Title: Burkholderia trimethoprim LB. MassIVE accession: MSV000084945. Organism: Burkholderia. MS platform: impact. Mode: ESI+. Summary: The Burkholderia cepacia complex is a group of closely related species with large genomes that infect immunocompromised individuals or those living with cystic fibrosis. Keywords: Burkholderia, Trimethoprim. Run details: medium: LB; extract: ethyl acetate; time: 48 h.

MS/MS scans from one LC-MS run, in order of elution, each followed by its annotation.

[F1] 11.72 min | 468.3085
strong (>30%): 313.2730 [C19H37O3+] 468.3076 [C22H47NO7P+ precursor]
medium (5-30%): 314.2767 450.2972 [C22H45NO6P+] 76.0751 [C3H10NO+] 155.0097 [C3H8O5P+] 230.0789 [C6H17NO6P+]
weak (<5%): 156.0424 [C3H11NO4P+] 257.1505 83.0848
Identity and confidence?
The ion is C22H47NO7P+. Class: Glycerophospholipids. Confidence 0.99.

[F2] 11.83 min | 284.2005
strong (>30%): 284.2000 [C19H26NO+ precursor] 173.0827 [C11H11NO+•] 184.0750 [C12H10NO+]
medium (5-30%): 198.0909 [C13H12NO+] 186.0907 [C12H12NO+] 199.0980 [C13H13NO+•] 174.0875 200.1051
weak (<5%): 144.0802 [C10H10N+] 185.0785 187.0977 172.0748 [C11H10NO+] 212.1062 [C14H14NO+] 130.0642 145.0853 214.1202
Which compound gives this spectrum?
Ion C19H26NO+; neutral C19H25NO, RDBE 8; structure open.

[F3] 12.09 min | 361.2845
strong (>30%): 134.0965 [C9H12N+] 343.2751 [C22H35N2O+] 326.2470 [C22H32NO+]
medium (5-30%): 344.2787 146.0963 [C10H12N+] 144.0818 106.0649 [C7H8N+] 135.0995 132.0802 [C9H10N+] 158.0956 [C11H12N+] 118.0647 [C8H8N+] 145.0867 298.2522 [C21H32N+]
Annotation?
Ion formula probably C22H37N2O2+. Confidence 0.82.

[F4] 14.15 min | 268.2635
strong (>30%): 268.2632 [C17H34NO+ precursor]
medium (5-30%): 251.2373 [C17H31O+] 83.0852 [C6H11+] 97.1012 [C7H13+] 233.2254 [C17H29+] 95.0850 [C7H11+] 81.0694 [C6H9+] 100.0749 [C5H10NO+] 93.0698 [C7H9+] 114.0919 [C6H12NO+] 121.1012 [C9H13+] 97.0646 [C6H9O+] 69.0697 [C5H9+] 135.1167 [C10H15+] 107.0855 [C8H11+] 128.1065 [C7H14NO+] 111.1161 [C8H15+] 163.1483
weak (<5%): 111.0810 [C7H11O+] 109.1001 [C8H13+] 149.1317 86.0601 [C4H8NO+] 142.1228 [C8H16NO+]
What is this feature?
The ion is C17H34NO+. Confidence 1.00.

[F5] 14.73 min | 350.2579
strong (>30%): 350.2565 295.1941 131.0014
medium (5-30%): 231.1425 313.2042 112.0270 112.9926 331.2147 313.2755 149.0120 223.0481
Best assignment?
Not annotated.
